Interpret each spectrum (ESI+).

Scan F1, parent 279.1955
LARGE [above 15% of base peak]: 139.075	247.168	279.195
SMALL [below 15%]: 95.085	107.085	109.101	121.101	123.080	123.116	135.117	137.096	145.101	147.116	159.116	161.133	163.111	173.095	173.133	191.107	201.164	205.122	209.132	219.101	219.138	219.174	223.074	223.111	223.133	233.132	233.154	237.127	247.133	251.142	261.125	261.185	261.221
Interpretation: The ion is C17H27O3+. Estimated probability 0.99. Eluted at 9.4 min.
Candidates for C17H26O3 [M+H]+, with the chance of each: 14% C=C(C)C1C(C(=O)OC)C(C)C2(O)CCC=CCC12C; 9% COC(=O)CC1=C(C)C(=O)CC2C(C)(C)CCCC12C; 6% C=CCCC(C(=O)OC)C1CCC(=O)C1(C)CC(=C)C; 71% none of these
Peak assignments: 279.195 C17H27O3+ precursor; 247.168 C16H23O2+ loss of CH4O; 223.133 C13H19O3+ loss of C4H8; 219.174 C15H23O+ loss of C2H4O2; 219.138 C14H19O2+ loss of C3H8O; 209.132 C16H17+ loss of CH10O3; 205.122 C13H17O2+ loss of C4H10O; 201.164 C15H21+ loss of C2H6O3; 191.107 C12H15O2+ loss of C5H12O; 163.111 C11H15O+; 159.116 C12H15+; 147.116 C11H15+; 145.101 C11H13+; 139.075 C8H11O2+; 137.096 C9H13O+; 135.117 C10H15+; 123.116 C9H15+; 123.080 C8H11O+; 121.101 C9H13+; 109.101 C8H13+; 107.085 C8H11+; 95.085 C7H11+

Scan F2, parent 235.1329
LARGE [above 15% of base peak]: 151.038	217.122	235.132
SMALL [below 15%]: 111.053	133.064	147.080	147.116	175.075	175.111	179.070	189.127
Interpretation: The ion is C14H19O3+. Estimated probability 1.00. Eluted at 9.1 min.
Peak assignments: 235.132 C14H19O3+ precursor; 217.122 C14H17O2+ loss of H2O; 189.127 C13H17O+ loss of CH2O2; 179.070 C10H11O3+ loss of C4H8; 175.111 C12H15O+ loss of C2H4O2; 175.075 C11H11O2+ loss of C3H8O; 151.038 C8H7O3+ loss of C6H12

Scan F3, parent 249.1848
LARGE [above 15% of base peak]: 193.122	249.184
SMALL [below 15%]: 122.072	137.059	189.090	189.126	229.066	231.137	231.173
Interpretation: The ion is C16H25O2+. Estimated probability 1.00. Eluted at 9.4 min.
Peak assignments: 249.184 C16H25O2+ precursor; 193.122 C12H17O2+ loss of C4H8; 189.126 C13H17O+ loss of C3H8O

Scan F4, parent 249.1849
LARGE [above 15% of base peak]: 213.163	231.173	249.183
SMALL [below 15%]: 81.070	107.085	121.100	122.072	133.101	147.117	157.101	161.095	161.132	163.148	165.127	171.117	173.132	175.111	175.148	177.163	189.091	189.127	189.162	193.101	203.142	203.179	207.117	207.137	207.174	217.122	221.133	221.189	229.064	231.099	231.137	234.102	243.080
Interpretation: The ion is C16H25O2+. Estimated probability 1.00. Eluted at 8.8 min.
Peak assignments: 249.183 C16H25O2+ precursor; 231.173 C16H23O+ loss of H2O; 221.189 C15H25O+ loss of CO; 213.163 C16H21+ loss of 2 H2O; 207.174 C14H23O+ loss of C2H2O; 207.137 C13H19O2+ loss of C3H6; 203.179 C15H23+ loss of CH2O2; 203.142 C14H19O+ loss of C2H6O; 189.162 C14H21+ loss of C2H4O2; 189.127 C13H17O+ loss of C3H8O; 177.163 C13H21+ loss of C3H4O2; 175.148 C13H19+ loss of C3H6O2; 175.111 C12H15O+ loss of C4H10O; 173.132 C13H17+ loss of C3H8O2; 171.117 C13H15+ loss of C3H10O2; 165.127 C11H17O+ loss of C5H8O; 163.148 C12H19+ loss of C4H6O2; 161.132 C12H17+ loss of C4H8O2; 161.095 C11H13O+ loss of C5H12O; 147.117 C11H15+; 133.101 C10H13+; 122.072 C8H10O+•; 121.100 C9H13+; 107.085 C8H11+; 81.070 C6H9+

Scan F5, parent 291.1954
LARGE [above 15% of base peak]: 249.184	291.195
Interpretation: The ion is C18H27O3+. Estimated probability 1.00. Eluted at 9.1 min.
Peak assignments: 291.195 C18H27O3+ precursor; 249.184 C16H25O2+ loss of C2H2O

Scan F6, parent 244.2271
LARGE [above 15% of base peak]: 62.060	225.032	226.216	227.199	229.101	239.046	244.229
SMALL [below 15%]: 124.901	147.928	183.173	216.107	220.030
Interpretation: Level 3: NAE 12:0 | C14H29NO2 | [M+H]+. Eluted at 8.8 min.
Peak assignments: 227.199 C14H27O2+ loss of NH3; 226.216 C14H28NO+ loss of H2O; 183.173 C12H23O+ loss of C2H7NO; 62.060 C2H8NO+

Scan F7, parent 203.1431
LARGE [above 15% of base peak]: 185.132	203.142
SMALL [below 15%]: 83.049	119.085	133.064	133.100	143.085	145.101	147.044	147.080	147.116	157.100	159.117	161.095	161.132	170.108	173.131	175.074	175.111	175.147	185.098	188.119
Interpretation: The ion is C14H19O+. Estimated probability 1.00. Eluted at 9.0 min.
Peak assignments: 203.142 C14H19O+ precursor; 185.132 C14H17+ loss of H2O; 175.147 C13H19+ loss of CO; 175.111 C12H15O+ loss of C2H4; 173.131 C13H17+ loss of CH2O; 170.108 C13H14+•; 161.132 C12H17+ loss of C2H2O; 161.095 C11H13O+ loss of C3H6; 159.117 C12H15+ loss of C2H4O; 157.100 C12H13+ loss of C2H6O; 147.116 C11H15+ loss of C3H4O; 147.080 C10H11O+ loss of C4H8; 145.101 C11H13+ loss of C3H6O; 133.100 C10H13+ loss of C4H6O; 133.064 C9H9O+ loss of C5H10; 83.049 C5H7O+

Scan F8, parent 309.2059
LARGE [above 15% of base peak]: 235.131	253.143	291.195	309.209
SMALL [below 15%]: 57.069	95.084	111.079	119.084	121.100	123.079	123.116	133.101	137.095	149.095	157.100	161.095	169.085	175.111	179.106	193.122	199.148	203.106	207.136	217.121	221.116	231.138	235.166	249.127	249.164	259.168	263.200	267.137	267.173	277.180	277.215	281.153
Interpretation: The ion is C18H29O4+. Estimated probability 0.98. Eluted at 9.1 min.
Peak assignments: 291.195 C18H27O3+ loss of H2O; 259.168 C17H23O2+ loss of CH6O2; 253.143 C14H21O4+ loss of C4H8; 235.131 C14H19O3+ loss of C4H10O; 221.116 C13H17O3+ loss of C5H12O; 207.136 C13H19O2+; 193.122 C12H17O2+; 179.106 C11H15O2+; 175.111 C12H15O+; 169.085 C9H13O3+; 161.095 C11H13O+; 133.101 C10H13+; 123.079 C8H11O+; 57.069 C4H9+

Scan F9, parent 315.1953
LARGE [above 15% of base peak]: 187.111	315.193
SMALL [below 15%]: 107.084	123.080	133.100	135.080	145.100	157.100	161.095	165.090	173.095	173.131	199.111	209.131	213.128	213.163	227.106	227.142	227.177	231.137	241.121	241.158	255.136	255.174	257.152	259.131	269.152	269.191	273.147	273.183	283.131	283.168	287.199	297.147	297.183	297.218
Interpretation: The ion is C20H27O3+. Likely class: Prenol lipids. Estimated probability 1.00. Eluted at 9.2 min.
Peak assignments: 315.193 C20H27O3+ precursor; 297.183 C20H25O2+ loss of H2O; 287.199 C19H27O2+ loss of CO; 283.168 C19H23O2+ loss of CH4O; 273.183 C18H25O2+ loss of C2H2O; 273.147 C17H21O3+ loss of C3H6; 269.152 C18H21O2+ loss of C2H6O; 259.131 C16H19O3+ loss of C4H8; 257.152 C17H21O2+ loss of C3H6O; 255.174 C18H23O+ loss of C2H4O2; 255.136 C17H19O2+ loss of C3H8O; 241.158 C17H21O+ loss of C3H6O2; 241.121 C16H17O2+ loss of C4H10O; 231.137 C15H19O2+ loss of C5H8O; 227.142 C16H19O+ loss of C4H8O2; 227.106 C15H15O2+ loss of C5H12O; 213.163 C16H21+; 209.131 C16H17+; 199.111 C14H15O+; 187.111 C13H15O+; 173.131 C13H17+; 173.095 C12H13O+; 165.090 C10H13O2+; 161.095 C11H13O+; 157.100 C12H13+; 145.100 C11H13+; 135.080 C9H11O+; 133.100 C10H13+; 123.080 C8H11O+; 107.084 C8H11+

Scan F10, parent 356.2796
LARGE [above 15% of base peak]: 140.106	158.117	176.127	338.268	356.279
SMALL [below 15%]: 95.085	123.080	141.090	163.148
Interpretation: The ion is C20H38NO4+. Estimated probability 1.00. Eluted at 8.9 min.
Peak assignments: 356.279 C20H38NO4+ precursor; 338.268 C20H36NO3+ loss of H2O; 176.127 C8H18NO3+; 158.117 C8H16NO2+; 141.090 C8H13O2+; 140.106 C8H14NO+

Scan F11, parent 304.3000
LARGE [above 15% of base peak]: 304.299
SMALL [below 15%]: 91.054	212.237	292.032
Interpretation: The ion is C21H38N+. Likely class: Benzene and substituted derivatives. Estimated probability 1.00. Eluted at 8.8 min.
Peak assignments: 304.299 C21H38N+ precursor; 212.237 C14H30N+ loss of C7H8; 91.054 C7H7+

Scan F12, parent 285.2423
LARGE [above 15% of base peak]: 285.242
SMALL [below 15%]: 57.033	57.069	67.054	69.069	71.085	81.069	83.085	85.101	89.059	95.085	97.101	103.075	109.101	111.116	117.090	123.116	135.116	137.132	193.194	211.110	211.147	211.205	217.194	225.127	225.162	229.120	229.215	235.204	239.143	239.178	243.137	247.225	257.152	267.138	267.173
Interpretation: The ion is C17H33O3+. Estimated probability 1.00. Eluted at 9.0 min.
Peak assignments: 285.242 C17H33O3+ precursor; 247.225 C14H31O3+ loss of C3H2; 235.204 C16H27O+ loss of CH6O2; 229.215 C14H29O2+ loss of C3H4O; 217.194 C16H25+ loss of CH8O3; 211.205 C14H27O+ loss of C3H6O2; 193.194 C14H25+ loss of C3H8O3; 137.132 C10H17+; 135.116 C10H15+; 123.116 C9H15+; 117.090 C6H13O2+; 111.116 C8H15+; 109.101 C8H13+; 103.075 C5H11O2+; 97.101 C7H13+; 95.085 C7H11+; 85.101 C6H13+; 83.085 C6H11+; 81.069 C6H9+; 71.085 C5H11+; 69.069 C5H9+; 67.054 C5H7+; 57.069 C4H9+; 57.033 C3H5O+

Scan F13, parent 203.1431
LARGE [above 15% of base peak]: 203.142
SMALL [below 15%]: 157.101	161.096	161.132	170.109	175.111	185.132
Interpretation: The ion is C14H19O+. Estimated probability 1.00. Eluted at 9.4 min.
Peak assignments: 203.142 C14H19O+ precursor; 185.132 C14H17+ loss of H2O; 175.111 C12H15O+ loss of C2H4; 161.132 C12H17+ loss of C2H2O; 161.096 C11H13O+ loss of C3H6; 157.101 C12H13+ loss of C2H6O

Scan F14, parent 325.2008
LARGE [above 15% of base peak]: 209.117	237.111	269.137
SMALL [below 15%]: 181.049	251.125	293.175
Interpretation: Tentative composition C18H29O5+. Estimated probability 0.84. Eluted at 9.1 min.
Peak assignments: 269.137 C14H21O5+ loss of C4H8; 237.111 C13H17O4+ loss of C5H12O; 209.117 C12H17O3+

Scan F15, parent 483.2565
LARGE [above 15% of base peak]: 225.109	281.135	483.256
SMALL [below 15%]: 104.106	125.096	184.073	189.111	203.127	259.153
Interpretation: Ion C23H40NaO9+, likely [M+Na]+ of C23H40O9; structure open. Likely class: Glycerolipids. Estimated probability 0.98. Eluted at 9.0 min.
Peak assignments: 483.256 C23H40NaO9+ precursor; 281.135 C13H22NaO5+; 259.153 C13H23O5+; 225.109 C10H18NaO4+; 203.127 C10H19O4+; 189.111 C9H17O4+

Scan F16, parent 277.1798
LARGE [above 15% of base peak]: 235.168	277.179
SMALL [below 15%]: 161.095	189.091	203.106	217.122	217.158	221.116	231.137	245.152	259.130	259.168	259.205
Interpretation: The ion is C17H25O3+. Estimated probability 0.99. Eluted at 9.5 min.
Peak assignments: 277.179 C17H25O3+ precursor; 245.152 C16H21O2+ loss of CH4O; 235.168 C15H23O2+ loss of C2H2O

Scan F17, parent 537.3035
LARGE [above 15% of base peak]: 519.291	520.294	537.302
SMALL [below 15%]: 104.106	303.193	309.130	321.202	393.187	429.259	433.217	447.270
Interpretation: Ion C27H46NaO9+, likely [M+Na]+ of C27H46O9; structure open. Estimated probability 0.96. Eluted at 8.6 min.
Peak assignments: 537.302 C27H46NaO9+ precursor; 519.291 C27H44NaO8+ loss of H2O; 447.270 C24H40NaO6+ loss of C3H6O3; 429.259 C24H38NaO5+; 393.187 C19H30NaO7+; 321.202 C17H30NaO4+

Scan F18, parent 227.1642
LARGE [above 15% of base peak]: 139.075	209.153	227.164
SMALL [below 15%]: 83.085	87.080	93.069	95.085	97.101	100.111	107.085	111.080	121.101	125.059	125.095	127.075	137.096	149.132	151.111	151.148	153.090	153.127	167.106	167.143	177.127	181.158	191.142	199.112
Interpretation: The ion is C13H23O3+. Estimated probability 1.00. Eluted at 8.6 min.
Peak assignments: 227.164 C13H23O3+ precursor; 209.153 C13H21O2+ loss of H2O; 181.158 C12H21O+ loss of CH2O2; 177.127 C12H17O+ loss of CH6O2; 153.127 C10H17O+ loss of C3H6O2; 153.090 C9H13O2+ loss of C4H10O; 149.132 C11H17+ loss of C2H6O3; 139.075 C8H11O2+ loss of C5H12O; 121.101 C9H13+; 111.080 C7H11O+

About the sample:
Source given for the study: environmental samples
Instrument: LTQ Orbitrap Elite
Material: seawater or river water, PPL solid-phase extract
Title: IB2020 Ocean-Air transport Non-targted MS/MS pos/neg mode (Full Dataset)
